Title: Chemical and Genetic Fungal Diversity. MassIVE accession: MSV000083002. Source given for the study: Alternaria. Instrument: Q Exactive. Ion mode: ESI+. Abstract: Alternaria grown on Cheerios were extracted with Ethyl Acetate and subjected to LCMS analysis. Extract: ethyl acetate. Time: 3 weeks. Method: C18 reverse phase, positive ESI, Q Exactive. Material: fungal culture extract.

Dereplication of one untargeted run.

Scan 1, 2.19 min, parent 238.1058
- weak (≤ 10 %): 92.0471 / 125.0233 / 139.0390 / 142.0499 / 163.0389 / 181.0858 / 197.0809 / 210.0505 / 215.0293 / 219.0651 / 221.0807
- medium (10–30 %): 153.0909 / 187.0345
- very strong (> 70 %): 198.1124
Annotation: Not annotated.

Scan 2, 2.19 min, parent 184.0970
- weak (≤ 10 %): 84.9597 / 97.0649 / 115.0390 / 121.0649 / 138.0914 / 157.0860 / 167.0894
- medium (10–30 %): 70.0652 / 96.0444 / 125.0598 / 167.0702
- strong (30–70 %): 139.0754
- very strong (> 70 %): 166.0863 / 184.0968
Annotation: Likely formula C9H13NO3 ([M+H]+, ion C9H14NO3+). Confidence 0.80.
Chance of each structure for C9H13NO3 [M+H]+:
3-Aipta, CC(=O)C1=C(O)C(C(C)C)NC1=O, p=0.16
none of these, p=0.84
Peaks:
70.0652 = C4H8N+
96.0444 = C5H6NO+ (C4H8O2 lost)
115.0390 = C5H7O3+ (C4H7N lost)
125.0598 = C7H9O2+ (C2H5NO lost)
138.0914 = C8H12NO+ (CH2O2 lost)
139.0754 = C8H11O2+ (CH3NO lost)
157.0860 = C8H13O3+ (HCN lost)
166.0863 = C9H12NO2+ (H2O lost)
167.0702 = C9H11O3+ (NH3 lost)
184.0968 = C9H14NO3+ precursor

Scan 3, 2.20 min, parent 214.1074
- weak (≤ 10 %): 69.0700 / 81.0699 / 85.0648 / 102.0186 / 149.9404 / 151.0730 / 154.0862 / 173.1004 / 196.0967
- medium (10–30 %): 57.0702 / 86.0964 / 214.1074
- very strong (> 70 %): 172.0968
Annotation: The ion is C10H16NO4+. Confidence 1.00.
Peaks:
57.0702 = C4H9+
85.0648 = C5H9O+
86.0964 = C5H12N+
172.0968 = C8H14NO3+ (C2H2O lost)
214.1074 = C10H16NO4+ precursor

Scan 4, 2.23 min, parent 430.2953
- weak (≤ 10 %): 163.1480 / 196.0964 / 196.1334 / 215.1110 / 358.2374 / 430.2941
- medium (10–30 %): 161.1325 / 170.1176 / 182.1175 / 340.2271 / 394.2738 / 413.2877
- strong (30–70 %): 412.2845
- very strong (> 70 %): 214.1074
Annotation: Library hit: CCC(C)c1c(O)c(C(=O)C2C3C(C)CC(C)CC3C=CC2C2(C)OC2C)c(O)n1C; C26H39NO4; [M+H]+.
Peaks:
161.1325 = C12H17+
163.1480 = C12H19+
170.1176 = C9H16NO2+
182.1175 = C10H16NO2+
196.0964 = C10H14NO3+
196.1334 = C11H18NO2+
214.1074 = C10H16NO4+
340.2271 = C22H30NO2+ (C4H10O2 lost)
358.2374 = C22H32NO3+ (C4H8O lost)
394.2738 = C26H36NO2+ (2 H2O lost)
412.2845 = C26H38NO3+ (H2O lost)
430.2941 = C26H40NO4+ precursor

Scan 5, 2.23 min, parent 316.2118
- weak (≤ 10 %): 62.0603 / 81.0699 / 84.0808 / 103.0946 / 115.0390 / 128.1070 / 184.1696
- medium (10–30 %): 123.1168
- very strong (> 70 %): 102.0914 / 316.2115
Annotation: Likely formula C16H29NO5 ([M+H]+, ion C16H30NO5+). Confidence 0.92.
Chance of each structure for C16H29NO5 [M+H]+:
COC(=O)CCC(=O)OCCN1C(C)(C)CC(O)CC1(C)C, p=0.11
CC1(C)CC(OC(=O)CCCC(=O)O)CC(C)(C)N1CCO (in silico), p=0.03
COC(=O)CCC(=O)OC1CC(C)(C)N(CCO)C(C)(C)C1 (in silico), p=0.03
none of these, p=0.83
Peaks:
62.0603 = C2H8NO+
81.0699 = C6H9+
102.0914 = C5H12NO+
123.1168 = C9H15+
316.2115 = C16H30NO5+ precursor

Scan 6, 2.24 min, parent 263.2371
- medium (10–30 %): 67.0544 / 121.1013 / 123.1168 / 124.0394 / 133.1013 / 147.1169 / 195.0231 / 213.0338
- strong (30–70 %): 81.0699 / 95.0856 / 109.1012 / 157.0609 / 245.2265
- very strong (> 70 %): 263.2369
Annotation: The ion is C18H31O+. Confidence 1.00.
Peaks:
67.0544 = C5H7+
81.0699 = C6H9+
95.0856 = C7H11+
109.1012 = C8H13+
121.1013 = C9H13+
123.1168 = C9H15+
133.1013 = C10H13+
147.1169 = C11H15+
245.2265 = C18H29+ (H2O lost)
263.2369 = C18H31O+ precursor

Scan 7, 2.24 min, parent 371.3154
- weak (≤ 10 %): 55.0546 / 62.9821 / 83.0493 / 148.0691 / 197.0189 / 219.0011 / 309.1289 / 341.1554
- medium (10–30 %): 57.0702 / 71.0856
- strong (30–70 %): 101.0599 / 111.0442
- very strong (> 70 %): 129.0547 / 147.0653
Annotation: Putatively Di(2-ethylhexyl) adipate (C22H42O4, [M+H]+): CCCCC(CC)COC(=O)CCCCC(=O)OCC(CC)CCCC.
Peaks:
55.0546 = C4H7+
57.0702 = C4H9+
71.0856 = C5H11+
83.0493 = C5H7O+
101.0599 = C5H9O2+
111.0442 = C6H7O2+
129.0547 = C6H9O3+
147.0653 = C6H11O4+

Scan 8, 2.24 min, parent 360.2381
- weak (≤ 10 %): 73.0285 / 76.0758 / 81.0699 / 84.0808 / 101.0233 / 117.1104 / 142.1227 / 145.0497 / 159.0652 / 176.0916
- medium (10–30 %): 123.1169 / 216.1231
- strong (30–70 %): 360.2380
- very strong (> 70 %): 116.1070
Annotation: Likely formula C18H33NO6 ([M+H]+, ion C18H34NO6+). Confidence 0.95.
Peaks:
76.0758 = C3H10NO+
81.0699 = C6H9+
84.0808 = C5H10N+
116.1070 = C6H14NO+
123.1169 = C9H15+
145.0497 = C6H9O4+
216.1231 = C10H18NO4+
360.2380 = C18H34NO6+ precursor
